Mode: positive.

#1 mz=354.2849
59.0501	20	C3H7O+
87.0448	11	C4H7O2+
101.0968	3
103.0760	100	C5H11O2+
104.0793	4
119.0707	3
175.1333	7	C9H19O3+
ID: Ion C17H40NO6+, likely [M+NH4]+ of C17H36O6; structure open. Class: Organooxygen compounds. Retention time: 15.1 min.
Possible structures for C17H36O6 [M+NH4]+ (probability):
- CCCCOCCOCCOCOCCOCCOCCCC 42%
- none of these 58%

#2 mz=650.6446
82.0659	10	C5H8N+
252.2690	8	C17H34N+
264.2689	100	C18H34N+
265.2724	11
282.2795	10	C18H36NO+
614.6244	4	C42H80NO+
632.6353	21	C42H82NO2+
633.6394	9
ID: ceramide; Cer 18:1;O2/24:0; C42H83NO3; [M+H]+. Retention time: 15.1 min.

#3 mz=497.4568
55.0550	6	C4H7+
57.0708	78	C4H9+
59.0500	3
71.0864	100	C5H11+
83.0500	12	C5H7O+
85.1020	67	C6H13+
87.0447	6	C4H7O2+
89.0602	10
91.9288	8
99.1174	9	C7H15+
101.0604	50	C5H9O2+
111.0447	37	C6H7O2+
111.1172	3
113.1329	7	C8H17+
129.0550	51	C6H9O3+
133.0860	3
147.0656	41	C6H11O4+
297.2429	16	C18H33O3+
311.2592	20	C19H35O3+
315.2542	3
329.2688	3
497.4577	3	C31H61O4+ (precursor)
ID: The ion is C31H61O4+. Retention time: 15.1 min.

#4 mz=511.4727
55.0550	9	C4H7+
57.0708	88	C4H9+
71.0864	100	C5H11+
83.0498	8	C5H7O+
85.1020	61	C6H13+
89.0606	10
99.1175	8	C7H15+
101.0604	37	C5H9O2+
111.0446	34	C6H7O2+
111.1171	4
129.0549	40	C6H9O3+
133.0861	3
147.0654	35	C6H11O4+
311.2590	30	C19H35O3+
329.2701	9	C19H37O4+
469.3279	3
470.3328	7
ID: The ion is C32H63O4+. Class: Fatty Acyls. Retention time: 15.1 min.

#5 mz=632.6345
81.0705	3
82.0659	9	C5H8N+
95.0862	4
252.2690	11	C17H34N+
264.2690	100	C18H34N+
265.2729	10
282.2797	11	C18H36NO+
614.6235	5	C42H80NO+
632.6353	22	C42H82NO2+ (precursor)
ID: The ion is C42H82NO2+. Class: Sphingolipids. Retention time: 15.1 min.

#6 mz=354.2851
59.0500	21	C3H7O+
87.0448	11	C4H7O2+
101.0967	3
103.0760	100	C5H11O2+
104.0792	4
119.0707	3
175.1332	6	C9H19O3+
ID: Ion C17H40NO6+, likely [M+NH4]+ of C17H36O6; structure open. Class: Organooxygen compounds. Retention time: 15.2 min.
Possible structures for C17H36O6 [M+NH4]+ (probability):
- CCCCOCCOCCOCOCCOCCOCCCC 42%
- none of these 58%

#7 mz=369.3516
67.0550	10	C5H7+
69.0708	13	C5H9+
71.0864	7	C5H11+
81.0707	35	C6H9+
83.0863	11	C6H11+
93.0705	13	C7H9+
95.0862	33	C7H11+
97.1018	11	C7H13+
105.0705	11	C8H9+
107.0862	11	C8H11+
109.1018	30	C8H13+
111.1175	6	C8H15+
119.0859	11	C9H11+
121.1016	13	C9H13+
123.1173	14	C9H15+
133.1016	13	C10H13+
135.1172	25	C10H15+
145.1019	6	C11H13+
147.1171	35	C11H15+
149.1327	17	C11H17+
161.1328	40	C12H17+
163.1483	6	C12H19+
175.1484	15	C13H19+
189.1642	6	C14H21+
203.1803	6	C15H23+
215.1797	7	C16H23+
243.2110	7	C18H27+
369.3520	100	C27H45+ (precursor)
ID: The ion is C27H45+. Class: Steroids and steroid derivatives. Retention time: 15.2 min.

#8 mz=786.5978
60.0817	3
69.0707	3
81.0707	6	C6H9+
86.0972	17	C5H12N+
95.0862	5	C7H11+
109.1019	4
125.0002	9	C2H6O4P+
159.1172	4	C12H15+
184.0738	100
185.0774	3
279.2323	3
367.3369	11	C27H43+
368.3393	3
403.3132	5
786.6011	5	C44H85NO8P+ (precursor)
ID: Lipid: PC 36:2 (C44H84NO8P, [M+H]+). Retention time: 15.2 min.

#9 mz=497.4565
55.0550	9	C4H7+
57.0708	76	C4H9+
59.0612	5
71.0864	100	C5H11+
83.0500	12	C5H7O+
85.1020	66	C6H13+
87.0448	6	C4H7O2+
89.0603	12
91.9318	16
99.1175	12	C7H15+
101.0604	44	C5H9O2+
111.0447	43	C6H7O2+
113.1330	6	C8H17+
129.0551	50	C6H9O3+
133.0858	5
147.0654	41	C6H11O4+
283.1756	6
297.2435	18	C18H33O3+
311.2583	14	C19H35O3+
329.2683	3
ID: The ion is C31H61O4+. Class: Fatty Acyls. Retention time: 15.3 min.

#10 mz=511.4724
55.0550	6	C4H7+
57.0708	82	C4H9+
59.0612	3
71.0864	100	C5H11+
83.0499	5	C5H7O+
85.1019	69	C6H13+
89.0604	13
91.9270	4
91.9333	8
99.1172	8	C7H15+
101.0603	42	C5H9O2+
111.0446	37	C6H7O2+
113.1330	8	C8H17+
129.0551	44	C6H9O3+
147.0656	34	C6H11O4+
311.2588	27	C19H35O3+
329.2684	7	C19H37O4+
469.3293	4
470.3349	3
ID: The ion is C32H63O4+. Class: Fatty Acyls. Retention time: 15.3 min.

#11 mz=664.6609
59.0613	17
79.0550	3
81.0706	3
82.0660	11	C5H8N+
91.9330	6
95.0860	5	C7H11+
107.0861	3
250.2532	5	C17H32N+
252.2702	6	C17H34N+
264.2689	100	C18H34N+
265.2723	13
278.2845	9	C19H36N+
282.2791	9	C18H36NO+
292.3001	6	C20H38N+
369.3525	5
628.6389	5	C43H82NO+
646.6510	26	C43H84NO2+
647.6580	9
ID: [M+H]+ of Cer 18:1;O2/25:0, C43H85NO3 (rule-based lipid annotation). Double-bond positions are not determined. Retention time: 15.3 min.

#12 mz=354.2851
59.0500	21	C3H7O+
87.0448	12	C4H7O2+
101.0968	3
103.0760	100	C5H11O2+
104.0792	3
119.0707	4
163.1331	3
175.1332	7	C9H19O3+
ID: Ion C17H40NO6+, likely [M+NH4]+ of C17H36O6; structure open. Retention time: 15.3 min.
Possible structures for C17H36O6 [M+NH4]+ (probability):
- CCCCOCCOCCOCOCCOCCOCCCC 42%
- none of these 58%

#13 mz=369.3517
67.0551	9	C5H7+
69.0708	14	C5H9+
71.0864	10	C5H11+
81.0707	33	C6H9+
83.0864	15	C6H11+
93.0707	13	C7H9+
95.0862	34	C7H11+
97.1018	11	C7H13+
105.0704	13	C8H9+
107.0861	13	C8H11+
109.1018	30	C8H13+
111.1173	7	C8H15+
119.0860	12	C9H11+
121.1016	11	C9H13+
123.1174	11	C9H15+
133.1016	12	C10H13+
135.1172	28	C10H15+
147.1172	36	C11H15+
149.1330	15	C11H17+
159.1170	7	C12H15+
161.1329	40	C12H17+
163.1486	8	C12H19+
175.1484	14	C13H19+
189.1647	9	C14H21+
203.1800	6	C15H23+
215.1801	10	C16H23+
243.2107	8	C18H27+
369.3522	100	C27H45+ (precursor)
ID: The ion is C27H45+. Class: Steroids and steroid derivatives. Retention time: 15.4 min.

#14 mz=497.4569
55.0549	7	C4H7+
57.0708	84	C4H9+
71.0864	100	C5H11+
83.0499	8	C5H7O+
83.0861	6	C6H11+
85.1020	66	C6H13+
87.0448	3
89.0603	9
97.1017	3
99.1174	13	C7H15+
101.0604	48	C5H9O2+
111.0447	44	C6H7O2+
113.1329	6	C8H17+
129.0551	54	C6H9O3+
133.0861	6
147.0654	45	C6H11O4+
184.0735	7
297.2429	18	C18H33O3+
311.2587	15	C19H35O3+
315.2521	3
ID: The ion is C31H61O4+. Class: Fatty Acyls. Retention time: 15.4 min.

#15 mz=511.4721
55.0551	5	C4H7+
57.0708	81	C4H9+
71.0864	100	C5H11+
83.0497	5	C5H7O+
85.1020	63	C6H13+
89.0605	11
99.1175	10	C7H15+
101.0604	42	C5H9O2+
111.0445	36	C6H7O2+
113.1330	6	C8H17+
129.0551	42	C6H9O3+
133.0858	3
147.0655	36	C6H11O4+
311.2582	26	C19H35O3+
329.2696	10	C19H37O4+
ID: The ion is C32H63O4+. Retention time: 15.5 min.

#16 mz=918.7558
67.0551	89	C5H7+
69.0707	29	C5H9+
79.0550	57	C6H7+
81.0707	100	C6H9+
83.0863	20	C6H11+
91.0549	54	C7H7+
93.0706	57	C7H9+
95.0862	82	C7H11+
102.1283	22
105.0705	40	C8H9+
107.0862	36	C8H11+
109.1018	36	C8H13+
117.0704	19	C9H9+
119.0860	36	C9H11+
121.1016	33	C9H13+
123.1172	16	C9H15+
131.0860	23	C10H11+
133.1016	33	C10H13+
135.1171	20	C10H15+
145.1016	17	C11H13+
147.1172	19	C11H15+
159.1173	17	C12H15+
337.2742	19	C21H37O3+
597.4898	58	C39H65O4+
598.4923	20
599.5045	33	C39H67O4+
621.4887	28	C41H65O4+
623.5049	27	C41H67O4+
ID: The ion is C59H100NO6+. Class: Glycerolipids. Retention time: 15.5 min.

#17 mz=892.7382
67.0551	84	C5H7+
69.0708	36	C5H9+
79.0551	58	C6H7+
81.0707	98	C6H9+
83.0863	26	C6H11+
88.1129	50
91.0550	50	C7H7+
93.0706	72	C7H9+
95.0863	88	C7H11+
105.0705	36	C8H9+
107.0862	46	C8H11+
109.1019	43	C8H13+
119.0860	34	C9H11+
121.1017	44	C9H13+
131.0860	31	C10H11+
133.1017	32	C10H13+
135.1173	26	C10H15+
159.1172	28	C12H15+
161.1329	23	C12H17+
243.2115	23	C18H27+
337.2745	33	C21H37O3+
367.3360	22	C27H43+
399.3633	38	C28H47O+
571.4734	24	C37H63O4+
573.4897	26	C37H65O4+
595.4745	24	C39H63O4+
597.4896	100	C39H65O4+
598.4933	31
ID: The ion is C57H98NO6+. Class: Glycerolipids. Retention time: 15.5 min.

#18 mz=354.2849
59.0501	22	C3H7O+
87.0448	11	C4H7O2+
101.0968	4
103.0760	100	C5H11O2+
104.0793	4
119.0707	4
163.1332	3
175.1333	7	C9H19O3+
ID: Ion C17H40NO6+, likely [M+NH4]+ of C17H36O6; structure open. Class: Organooxygen compounds. Retention time: 15.5 min.
Possible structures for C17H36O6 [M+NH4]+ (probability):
- CCCCOCCOCCOCOCCOCCOCCCC 42%
- none of these 58%

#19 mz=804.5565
59.0613	41
67.0551	24	C5H7+
69.0708	49	C5H9+
71.0863	28	C5H11+
81.0707	55	C6H9+
83.0863	45	C6H11+
95.0862	67	C7H11+
97.1018	43	C7H13+
105.0704	25	C8H9+
107.0861	22	C8H11+
109.1017	40	C8H13+
111.1175	30	C8H15+
121.1019	22	C9H13+
133.1017	27	C10H13+
147.1170	35	C11H15+
159.1171	47	C12H15+
161.1331	23	C12H17+
184.0740	51
245.2266	26	C18H29+
263.2375	36	C18H31O+
281.2489	36	C18H33O2+
333.2413	33
367.3365	100	C27H43+
368.3399	28
399.3629	60	C28H47O+
400.3669	23
403.3134	39
731.5972	25
ID: Level 3: PC 38:7 | C46H78NO8P | [M+H]+. Retention time: 15.5 min.

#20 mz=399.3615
67.0551	5	C5H7+
69.0707	6	C5H9+
71.0864	5	C5H11+
81.0707	12	C6H9+
83.0864	5	C6H11+
91.9297	5
93.0706	5	C7H9+
95.0862	15	C7H11+
97.1019	4	C7H13+
105.0705	8	C8H9+
107.0863	6	C8H11+
109.1018	8	C8H13+
111.1175	4	C8H15+
119.0860	5	C9H11+
121.1015	6	C9H13+
131.0861	4	C10H11+
133.1017	9	C10H13+
135.1173	4	C10H15+
145.1018	8	C11H13+
147.1172	6	C11H15+
159.1171	27	C12H15+
161.1328	7	C12H17+
173.1331	8	C13H17+
175.1485	3	C13H19+
213.1637	5	C16H21+
367.3368	28	C27H43+
368.3405	6
399.3629	100	C28H47O+ (precursor)
ID: The ion is C28H47O+. Class: Steroids and steroid derivatives. Retention time: 15.6 min.

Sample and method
Sample origin: Homo sapiens
Acquired on: Q-Exactive
Preparation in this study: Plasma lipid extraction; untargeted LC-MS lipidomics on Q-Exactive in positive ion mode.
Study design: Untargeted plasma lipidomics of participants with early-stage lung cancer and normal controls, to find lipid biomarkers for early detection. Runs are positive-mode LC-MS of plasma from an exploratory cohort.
Clinical group: normal control
Method: positive mode LC-MS, Q-Exactive
Material: plasma
Study: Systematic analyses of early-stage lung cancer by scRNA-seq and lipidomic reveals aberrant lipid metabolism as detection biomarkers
